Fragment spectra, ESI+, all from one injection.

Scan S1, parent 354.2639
peakList = [(55.055,0.029,"C4H7+"),(57.070,0.024,"C4H9+"),(67.055,0.078,"C5H7+"),(69.070,0.219,"C5H9+"),(71.086,0.036,"C5H11+"),(79.054,0.020,"C6H7+"),(81.070,0.344,"C6H9+"),(83.049,0.023,"C5H7O+"),(83.086,0.023,"C6H11+"),(93.070,0.040,"C7H9+"),(95.049,0.037,"C6H7O+"),(95.086,0.047,"C7H11+"),(99.080,0.025,"C6H11O+"),(101.060,0.120,"C5H9O2+"),(105.070,0.033,"C8H9+"),(107.086,0.021,"C8H11+"),(109.065,0.034,"C7H9O+"),(109.101,0.038,"C8H13+"),(119.086,0.022,"C9H11+"),(123.117,0.249,"C9H15+"),(133.101,0.025,"C10H13+"),(138.128,0.055,"C9H16N+"),(150.128,0.066,"C10H16N+"),(151.112,0.033,"C10H15O+"),(153.128,0.019,"C10H17O+"),(166.123,0.031,"C10H16NO+"),(168.138,0.146),(169.122,0.424,"C10H17O2+"),(186.149,0.435,"C10H20NO2+"),(203.143,0.026),(221.154,0.047,"C14H21O2+"),(266.211,0.025,"C16H28NO2+ (C4H8O2 lost)"),(318.243,0.039,"C20H32NO2+ (2 H2O lost)"),(324.253,0.024,"C19H34NO3+ (CH2O lost)"),(336.253,0.200,"C20H34NO3+ (H2O lost)"),(354.264,1.000,"C20H36NO4+ (precursor)")]
What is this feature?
Ion formula C20H36NO4+; adduct and structure open. Confidence 1.00. RT 4.3 min.

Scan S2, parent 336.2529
peakList = [(98.060,0.042,"C5H8NO+"),(140.143,0.042,"C9H18N+"),(150.128,0.126,"C10H16N+"),(168.138,1.000),(169.122,0.045,"C10H17O2+"),(318.243,0.078,"C20H32NO2+ (H2O lost)"),(336.253,0.432,"C20H34NO3+ (precursor)")]
What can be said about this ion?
Ion formula C20H34NO3+; adduct and structure open. Confidence 1.00. RT 4.0 min.

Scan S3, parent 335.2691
peakList = [(100.112,0.013),(124.076,0.017,"C7H10NO+"),(150.128,0.023,"C10H16N+"),(152.144,0.035,"C10H18N+"),(166.123,0.017,"C10H16NO+"),(168.138,0.091),(178.159,0.143,"C12H20N+"),(180.138,0.011),(194.154,0.194,"C12H20NO+"),(208.170,0.015,"C13H22NO+"),(210.185,0.093,"C13H24NO+"),(220.206,0.219,"C15H26N+"),(272.237,0.014),(289.264,0.344,"C19H33N2+ (CH2O2 lost)"),(290.248,0.207,"C19H32NO+ (CH3NO lost)"),(307.274,0.201,"C19H35N2O+ (CO lost)"),(317.259,0.016,"C20H33N2O+ (H2O lost)"),(318.243,0.025,"C20H32NO2+ (NH3 lost)"),(335.269,1.000,"C20H35N2O2+ (precursor)")]
What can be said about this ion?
Ion formula C20H35N2O2+; adduct and structure open. Confidence 0.99. RT 4.1 min.

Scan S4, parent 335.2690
peakList = [(71.086,0.037,"C5H11+"),(99.080,0.031,"C6H11O+"),(114.128,0.064,"C7H16N+"),(138.091,0.037,"C8H12NO+"),(168.138,0.160),(180.138,0.023),(218.154,0.023),(222.149,0.114,"C13H20NO2+"),(224.165,0.039,"C13H22NO2+"),(234.149,0.309,"C14H20NO2+"),(236.165,0.703,"C14H22NO2+ (C6H13N lost)"),(247.180,0.041,"C15H23N2O+ (C5H12O lost)"),(276.232,0.037,"C18H30NO+ (C2H5NO lost)"),(288.232,0.071,"C19H30NO+ (CH5NO lost)"),(300.232,0.021),(306.242,0.034,"C19H32NO2+ (CH3N lost)"),(317.259,0.118,"C20H33N2O+ (H2O lost)"),(318.243,0.078,"C20H32NO2+ (NH3 lost)"),(335.269,1.000,"C20H35N2O2+ (precursor)")]
What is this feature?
Ion C20H35N2O2+, likely [M+H]+ of C20H34N2O2; structure open. Confidence 0.91. RT 4.3 min.

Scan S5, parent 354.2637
peakList = [(71.086,0.120,"C5H11+"),(99.081,0.111,"C6H11O+"),(100.112,0.103,"C6H14N+"),(112.112,0.073,"C7H14N+"),(139.075,0.071,"C8H11O2+"),(150.128,0.044,"C10H16N+"),(152.144,0.042,"C10H18N+"),(166.123,0.053,"C10H16NO+"),(168.139,0.085),(169.142,0.069),(180.139,0.053,"C11H18NO+"),(237.149,0.094,"C14H21O3+"),(237.168,0.043),(238.180,0.080,"C14H24NO2+"),(247.092,0.035),(289.235,0.030),(306.243,0.033),(307.246,0.160),(308.258,0.033),(318.243,0.073,"C20H32NO2+ (2 H2O lost)"),(331.186,0.102),(336.253,1.000,"C20H34NO3+ (H2O lost)"),(336.273,0.126),(337.257,0.136),(354.265,0.693,"C20H36NO4+ (precursor)")]
Which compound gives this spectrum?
Ion C20H36NO4+, likely [M+H]+ of C20H35NO4; structure open. Confidence 0.92. RT 3.9 min.
Possible structures for C20H35NO4 [M+H]+ (probability): CC(C)CCC(N)C1(O)C(O)=C(C(=O)C(C)C)C(=O)C1CCC(C)C (6%); CC(C)CCC(O)C1(O)C(=N)C(=C(O)C(C)C)C(=O)C1CCC(C)C (4%); something else (90%)

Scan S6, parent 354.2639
peakList = [(71.086,0.143,"C5H11+"),(99.081,0.150,"C6H11O+"),(100.112,0.059,"C6H14N+"),(150.128,0.074,"C10H16N+"),(152.144,0.060,"C10H18N+"),(166.123,0.147,"C10H16NO+"),(168.138,0.131),(169.122,0.111,"C10H17O2+"),(169.142,0.037),(191.143,0.035),(308.258,0.054,"C19H34NO2+ (CH2O2 lost)"),(318.243,0.078,"C20H32NO2+ (2 H2O lost)"),(319.227,0.033),(336.253,1.000,"C20H34NO3+ (H2O lost)"),(337.257,0.049),(354.264,0.464,"C20H36NO4+ (precursor)")]
What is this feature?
Ion C20H36NO4+, likely [M+H]+ of C20H35NO4; structure open. Confidence 0.80. RT 4.0 min.

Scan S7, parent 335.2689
peakList = [(69.034,0.025,"C4H5O+"),(94.065,0.013),(100.112,0.021,"C6H14N+"),(108.081,0.012),(110.060,0.013),(136.112,0.015),(138.128,0.024,"C9H16N+"),(139.075,0.030,"C8H11O2+"),(150.128,0.061,"C10H16N+"),(152.144,0.027,"C10H18N+"),(166.123,0.026,"C10H16NO+"),(167.155,0.018,"C10H19N2+"),(168.139,0.231),(180.138,0.029,"C11H18NO+"),(206.154,0.030,"C13H20NO+"),(208.170,0.015),(218.154,0.096,"C14H20NO+"),(220.170,0.103,"C14H22NO+"),(220.206,0.062,"C15H26N+"),(232.206,0.035,"C16H26N+"),(234.222,0.013),(236.165,0.036,"C14H22NO2+ (C6H13N lost)"),(238.180,0.016,"C14H24NO2+ (C6H11N lost)"),(248.201,0.012),(248.225,0.021),(249.232,0.013),(270.221,0.017,"C19H28N+ (CH7NO2 lost)"),(288.232,0.385,"C19H30NO+ (CH5NO lost)"),(300.232,0.054,"C20H30NO+ (H2O + NH3 lost)"),(305.258,0.023,"C19H33N2O+ (CH2O lost)"),(306.242,0.057,"C19H32NO2+ (CH3N lost)"),(317.259,0.121,"C20H33N2O+ (H2O lost)"),(318.243,0.235,"C20H32NO2+ (NH3 lost)"),(335.269,1.000,"C20H35N2O2+ (precursor)")]
What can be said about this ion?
Ion formula C20H35N2O2+; adduct and structure open. Confidence 1.00. RT 4.5 min.

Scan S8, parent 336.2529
peakList = [(69.034,0.011,"C4H5O+"),(71.086,0.050,"C5H11+"),(81.070,0.017,"C6H9+"),(93.070,0.009,"C7H9+"),(94.065,0.021,"C6H8N+"),(95.086,0.014,"C7H11+"),(98.060,0.010,"C5H8NO+"),(99.080,0.034,"C6H11O+"),(100.112,0.017,"C6H14N+"),(108.081,0.014,"C7H10N+"),(109.065,0.008,"C7H9O+"),(110.060,0.008,"C6H8NO+"),(138.128,0.011,"C9H16N+"),(150.128,0.132,"C10H16N+"),(166.123,0.088,"C10H16NO+"),(168.138,0.201),(169.122,0.089,"C10H17O2+"),(169.142,0.025),(180.138,0.010,"C11H18NO+"),(193.159,0.011,"C13H21O+"),(206.154,0.025,"C13H20NO+"),(208.170,0.013,"C13H22NO+"),(220.170,0.022,"C14H22NO+"),(224.165,0.021,"C13H22NO2+"),(238.180,0.013,"C14H24NO2+ (C6H10O lost)"),(252.159,0.043,"C14H22NO3+ (C6H12 lost)"),(289.235,0.031),(290.247,0.011,"C19H32NO+ (CH2O2 lost)"),(301.235,0.014),(306.242,0.014,"C19H32NO2+ (CH2O lost)"),(307.246,0.087),(308.258,0.009,"C19H34NO2+ (CO lost)"),(318.243,0.090,"C20H32NO2+ (H2O lost)"),(318.262,0.017),(319.246,0.065),(336.253,1.000,"C20H34NO3+ (precursor)")]
Annotation?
Ion formula C20H34NO3+; adduct and structure open. Confidence 1.00. RT 4.0 min.

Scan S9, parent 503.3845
peakList = [(69.070,0.017),(71.086,0.025,"C5H11+"),(81.070,0.028,"C6H9+"),(98.060,0.022,"C5H8NO+"),(99.081,0.021,"C6H11O+"),(100.112,0.040,"C6H14N+"),(110.060,0.099,"C6H8NO+"),(138.128,0.015),(150.128,0.073,"C10H16N+"),(152.144,0.015),(154.123,0.029,"C9H16NO+"),(166.123,0.065,"C10H16NO+"),(168.138,0.487),(169.123,0.027,"C10H17O2+"),(169.142,0.017),(180.138,0.098,"C11H18NO+"),(198.149,0.019),(236.165,0.025,"C14H22NO2+"),(288.232,0.020,"C19H30NO+"),(290.248,0.019),(300.232,0.031,"C20H30NO+"),(306.242,0.166,"C19H32NO2+"),(317.259,0.020,"C20H33N2O+"),(318.243,0.116,"C20H32NO2+"),(335.269,0.039,"C20H35N2O2+"),(336.253,0.155,"C20H34NO3+"),(467.364,0.021,"C30H47N2O2+ (2 H2O lost)"),(468.348,0.016),(485.374,0.079,"C30H49N2O3+ (H2O lost)"),(486.358,0.023,"C30H48NO4+ (NH3 lost)"),(503.385,1.000,"C30H51N2O4+ (precursor)")]
Which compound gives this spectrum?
Ion formula C30H51N2O4+; adduct and structure open. Confidence 1.00. RT 4.8 min.

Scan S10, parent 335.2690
peakList = [(69.034,0.027,"C4H5O+"),(94.065,0.012,"C6H8N+"),(100.112,0.013,"C6H14N+"),(108.081,0.013,"C7H10N+"),(110.060,0.008),(114.055,0.012,"C5H8NO2+"),(136.112,0.015,"C9H14N+"),(138.128,0.016,"C9H16N+"),(139.075,0.045,"C8H11O2+"),(150.128,0.067,"C10H16N+"),(152.144,0.018,"C10H18N+"),(153.139,0.009,"C9H17N2+"),(165.139,0.012,"C10H17N2+"),(166.123,0.013,"C10H16NO+"),(167.154,0.030,"C10H19N2+"),(168.138,0.100),(180.138,0.015,"C11H18NO+"),(206.154,0.015,"C13H20NO+"),(208.170,0.012,"C13H22NO+"),(218.154,0.024,"C14H20NO+"),(220.170,0.068,"C14H22NO+"),(220.206,0.046,"C15H26N+"),(222.222,0.011,"C15H28N+"),(232.206,0.034,"C16H26N+"),(236.165,0.019,"C14H22NO2+ (C6H13N lost)"),(238.180,0.023,"C14H24NO2+ (C6H11N lost)"),(248.201,0.020,"C16H26NO+ (C4H9NO lost)"),(248.225,0.025,"C16H28N2+•"),(249.233,0.020,"C16H29N2+ (C4H6O2 lost)"),(288.232,0.080,"C19H30NO+ (CH5NO lost)"),(300.232,0.037,"C20H30NO+ (H2O + NH3 lost)"),(305.258,0.021,"C19H33N2O+ (CH2O lost)"),(306.242,0.013,"C19H32NO2+ (CH3N lost)"),(317.259,0.053,"C20H33N2O+ (H2O lost)"),(318.243,0.222,"C20H32NO2+ (NH3 lost)"),(335.269,1.000,"C20H35N2O2+ (precursor)")]
Best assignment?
Ion formula C20H35N2O2+; adduct and structure open. Confidence 1.00. RT 4.4 min.

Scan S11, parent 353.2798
peakList = [(69.034,0.021,"C4H5O+"),(71.086,0.018,"C5H11+"),(81.070,0.023,"C6H9+"),(93.070,0.016,"C7H9+"),(99.081,0.020,"C6H11O+"),(100.112,0.023,"C6H14N+"),(110.060,0.019,"C6H8NO+"),(138.128,0.020,"C9H16N+"),(139.075,0.024,"C8H11O2+"),(150.128,0.038,"C10H16N+"),(152.144,0.016,"C10H18N+"),(154.123,0.021,"C9H16NO+"),(156.139,0.020,"C9H18NO+"),(166.123,0.067,"C10H16NO+"),(168.138,0.344),(169.142,0.053),(180.138,0.038,"C11H18NO+"),(186.149,0.059,"C10H20NO2+"),(220.170,0.019,"C14H22NO+"),(222.149,0.018,"C13H20NO2+"),(234.149,0.042),(236.165,0.060,"C14H22NO2+"),(238.180,0.034,"C14H24NO2+"),(250.217,0.018,"C16H28NO+"),(276.232,0.037,"C18H30NO+ (C2H7NO2 lost)"),(288.232,0.062,"C19H30NO+ (CH7NO2 lost)"),(305.258,0.028,"C19H33N2O+ (CH4O2 lost)"),(306.242,0.312,"C19H32NO2+ (CH5NO lost)"),(317.259,0.042,"C20H33N2O+ (2 H2O lost)"),(318.243,0.070,"C20H32NO2+ (H2O + NH3 lost)"),(319.246,0.016),(323.269,0.047,"C19H35N2O2+ (CH2O lost)"),(324.253,0.019,"C19H34NO3+ (CH3N lost)"),(335.269,0.185,"C20H35N2O2+ (H2O lost)"),(336.253,0.311,"C20H34NO3+ (NH3 lost)"),(353.280,1.000,"C20H37N2O3+ (precursor)")]
Best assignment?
Ion C20H37N2O3+, likely [M+H]+ of C20H36N2O3; structure open. Confidence 0.84. RT 3.9 min.

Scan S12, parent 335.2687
peakList = [(71.086,0.011),(110.060,0.018,"C6H8NO+"),(139.112,0.017,"C9H15O+"),(150.128,0.036,"C10H16N+"),(152.143,0.015,"C10H18N+"),(166.123,0.045,"C10H16NO+"),(168.138,0.190),(180.138,0.021,"C11H18NO+"),(218.154,0.034,"C14H20NO+"),(220.170,0.035,"C14H22NO+"),(236.165,0.035,"C14H22NO2+ (C6H13N lost)"),(244.170,0.015),(248.164,0.025,"C15H22NO2+ (C5H13N lost)"),(278.248,0.023,"C18H32NO+ (C2H3NO lost)"),(280.227,0.015,"C17H30NO2+ (C3H5N lost)"),(288.232,0.082,"C19H30NO+ (CH5NO lost)"),(290.247,0.014,"C19H32NO+ (CH3NO lost)"),(300.232,0.043,"C20H30NO+ (H2O + NH3 lost)"),(306.242,0.350,"C19H32NO2+ (CH3N lost)"),(317.259,0.061,"C20H33N2O+ (H2O lost)"),(318.243,0.210,"C20H32NO2+ (NH3 lost)"),(335.269,1.000,"C20H35N2O2+ (precursor)")]
Which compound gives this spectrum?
Ion formula C20H35N2O2+; adduct and structure open. Confidence 1.00. RT 4.1 min.

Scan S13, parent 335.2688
peakList = [(98.060,0.013),(100.112,0.019,"C6H14N+"),(110.060,0.022,"C6H8NO+"),(123.092,0.020,"C7H11N2+"),(138.128,0.014),(150.128,0.048,"C10H16N+"),(152.144,0.044,"C10H18N+"),(166.123,0.068,"C10H16NO+"),(168.138,0.403),(170.154,0.014),(178.159,0.014),(179.154,0.040,"C11H19N2+"),(180.138,0.052,"C11H18NO+"),(190.159,0.012),(194.154,0.021,"C12H20NO+"),(206.154,0.013),(218.154,0.049,"C14H20NO+"),(220.170,0.020,"C14H22NO+"),(220.206,0.038,"C15H26N+"),(236.164,0.022,"C14H22NO2+ (C6H13N lost)"),(286.216,0.015),(288.232,0.269,"C19H30NO+ (CH5NO lost)"),(289.263,0.033,"C19H33N2+ (CH2O2 lost)"),(290.247,0.027,"C19H32NO+ (CH3NO lost)"),(300.232,0.045,"C20H30NO+ (H2O + NH3 lost)"),(306.242,0.027,"C19H32NO2+ (CH3N lost)"),(307.274,0.019,"C19H35N2O+ (CO lost)"),(317.259,0.089,"C20H33N2O+ (H2O lost)"),(318.243,0.093,"C20H32NO2+ (NH3 lost)"),(335.269,1.000,"C20H35N2O2+ (precursor)")]
Annotation?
Ion formula C20H35N2O2+; adduct and structure open. Confidence 1.00. RT 4.2 min.

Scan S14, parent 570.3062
peakList = [(69.070,0.027,"C5H9+"),(71.086,0.031,"C5H11+"),(81.070,0.050,"C6H9+"),(93.070,0.026,"C7H9+"),(98.097,0.018,"C6H12N+"),(99.081,0.021,"C6H11O+"),(100.112,0.028,"C6H14N+"),(109.065,0.037,"C7H9O+"),(110.060,0.019,"C6H8NO+"),(119.049,0.023,"C8H7O+"),(124.076,0.026,"C7H10NO+"),(133.101,0.019,"C10H13+"),(147.044,0.047,"C9H7O2+"),(147.081,0.021,"C10H11O+"),(150.128,0.042,"C10H16N+"),(151.112,0.027,"C10H15O+"),(152.144,0.028,"C10H18N+"),(154.123,0.019,"C9H16NO+"),(161.096,0.020,"C11H13O+"),(166.123,0.077,"C10H16NO+"),(168.138,0.073),(180.138,0.019,"C11H18NO+"),(192.175,0.044,"C13H22N+"),(203.143,0.151,"C14H19O+"),(219.162,0.020,"C14H21NO+•"),(220.170,0.058,"C14H22NO+"),(221.154,0.019,"C14H21O2+"),(250.217,0.023,"C16H28NO+"),(278.211,0.022,"C17H28NO2+"),(300.232,0.091,"C20H30NO+"),(306.170,0.019,"C17H24NO4+"),(318.243,0.150,"C20H32NO2+"),(406.259,0.048,"C23H36NO5+"),(552.296,0.038,"C32H42NO7+ (H2O lost)"),(553.299,0.029),(570.307,1.000,"C32H44NO8+ (precursor)")]
What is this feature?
Ion formula probably C32H44NO8+. Confidence 0.79. RT 4.0 min.

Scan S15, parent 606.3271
peakList = [(55.055,0.028),(67.055,0.075,"C5H7+"),(69.070,0.209,"C5H9+"),(71.086,0.085,"C5H11+"),(81.070,0.349,"C6H9+"),(83.049,0.035,"C5H7O+"),(91.054,0.031,"C7H7+"),(95.049,0.040,"C6H7O+"),(95.086,0.048,"C7H11+"),(99.081,0.061,"C6H11O+"),(100.112,0.063,"C6H14N+"),(101.060,0.093,"C5H9O2+"),(105.070,0.029),(109.065,0.054,"C7H9O+"),(123.117,0.184,"C9H15+"),(139.112,0.032,"C9H15O+"),(143.086,0.036,"C11H11+"),(147.044,0.031,"C9H7O2+"),(150.128,0.033,"C10H16N+"),(151.112,0.073,"C10H15O+"),(154.123,0.028),(166.123,0.029),(168.139,0.751),(169.123,0.210,"C10H17O2+"),(186.149,0.056,"C10H20NO2+"),(204.160,0.042,"C10H22NO3+"),(301.216,0.037,"C20H29O2+"),(314.174,0.046,"C19H24NO3+"),(319.227,0.229,"C20H31O3+"),(332.186,0.080,"C19H26NO4+"),(350.197,0.048,"C19H28NO5+"),(438.213,0.049,"C22H32NO8+"),(447.347,0.034),(570.308,0.040,"C32H44NO8+ (2 H2O lost)"),(588.318,0.196,"C32H46NO9+ (H2O lost)"),(606.328,1.000,"C32H48NO10+ (precursor)")]
Annotation?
Ion formula probably C32H48NO10+. Another ion of the same compound would help confirm this. Confidence 0.74. RT 3.9 min.

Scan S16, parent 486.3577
peakList = [(168.138,0.022),(191.094,0.134,"C11H13NO2+•"),(246.149,0.034,"C15H20NO2+"),(247.157,0.043),(290.248,0.179,"C19H32NO+"),(300.232,0.030,"C20H30NO+"),(317.235,0.050),(318.243,0.722,"C20H32NO2+"),(486.358,1.000,"C30H48NO4+ (precursor)")]
Which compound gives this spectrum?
Ion formula probably C30H48NO4+. Confidence 0.58. RT 5.1 min.

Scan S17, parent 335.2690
peakList = [(67.055,0.015),(69.070,0.016),(71.086,0.031,"C5H11+"),(81.070,0.027,"C6H9+"),(93.070,0.015),(94.065,0.030,"C6H8N+"),(95.086,0.020,"C7H11+"),(99.081,0.023,"C6H11O+"),(100.112,0.031,"C6H14N+"),(108.081,0.018),(110.060,0.027,"C6H8NO+"),(138.128,0.021,"C9H16N+"),(150.128,0.049,"C10H16N+"),(152.144,0.041,"C10H18N+"),(154.123,0.039,"C9H16NO+"),(166.123,0.157,"C10H16NO+"),(168.139,0.476),(170.154,0.024,"C10H20NO+"),(180.139,0.051,"C11H18NO+"),(182.154,0.020,"C11H20NO+"),(206.154,0.031,"C13H20NO+"),(208.170,0.021,"C13H22NO+"),(218.154,0.039,"C14H20NO+"),(220.170,0.105,"C14H22NO+"),(236.165,0.041,"C14H22NO2+ (C6H13N lost)"),(280.227,0.076,"C17H30NO2+ (C3H5N lost)"),(288.232,0.104,"C19H30NO+ (CH5NO lost)"),(290.248,0.019,"C19H32NO+ (CH3NO lost)"),(299.248,0.017),(300.232,0.050,"C20H30NO+ (H2O + NH3 lost)"),(305.258,0.066,"C19H33N2O+ (CH2O lost)"),(306.242,0.046,"C19H32NO2+ (CH3N lost)"),(317.211,0.022),(317.259,0.144,"C20H33N2O+ (H2O lost)"),(318.243,0.242,"C20H32NO2+ (NH3 lost)"),(335.269,1.000,"C20H35N2O2+ (precursor)")]
Best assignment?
Ion formula C20H35N2O2+; adduct and structure open. Confidence 1.00. RT 3.9 min.

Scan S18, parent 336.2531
peakList = [(69.070,0.011,"C5H9+"),(71.086,0.017,"C5H11+"),(81.070,0.010,"C6H9+"),(93.070,0.006),(95.086,0.007),(98.060,0.007,"C5H8NO+"),(99.081,0.013,"C6H11O+"),(100.112,0.007),(110.060,0.022,"C6H8NO+"),(124.076,0.026,"C7H10NO+"),(138.128,0.006),(139.112,0.008,"C9H15O+"),(150.128,0.020,"C10H16N+"),(152.144,0.007),(154.123,0.009,"C9H16NO+"),(166.123,0.028,"C10H16NO+"),(168.138,0.116),(169.123,0.008,"C10H17O2+"),(169.142,0.034),(180.138,0.130,"C11H18NO+"),(206.154,0.006),(218.154,0.006),(220.170,0.012,"C14H22NO+"),(236.165,0.035,"C14H22NO2+"),(248.165,0.012,"C15H22NO2+ (C5H12O lost)"),(266.175,0.040,"C15H24NO3+ (C5H10 lost)"),(278.248,0.007,"C18H32NO+ (C2H2O2 lost)"),(288.232,0.008,"C19H30NO+ (CH4O2 lost)"),(290.248,0.013,"C19H32NO+ (CH2O2 lost)"),(306.242,0.172,"C19H32NO2+ (CH2O lost)"),(318.243,0.104,"C20H32NO2+ (H2O lost)"),(319.246,0.008),(336.253,1.000,"C20H34NO3+ (precursor)")]
What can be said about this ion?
Ion formula C20H34NO3+; adduct and structure open. Confidence 0.99. RT 4.8 min.

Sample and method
Organism or sample type: Methylobacter tundripaludum
Acquired on: Q-Exactive
Study design: Non-targeted MS/MS screening of natural products from the methanotroph Methylobacter tundripaludum. Wild type, a knockout mutant and 15N-labelled cultures were analysed, along with chromatographic fractions for structure elucidation.
Preparation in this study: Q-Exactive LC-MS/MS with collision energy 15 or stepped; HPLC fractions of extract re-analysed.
Study: Methylobacter Natural Product Discovery
Accession: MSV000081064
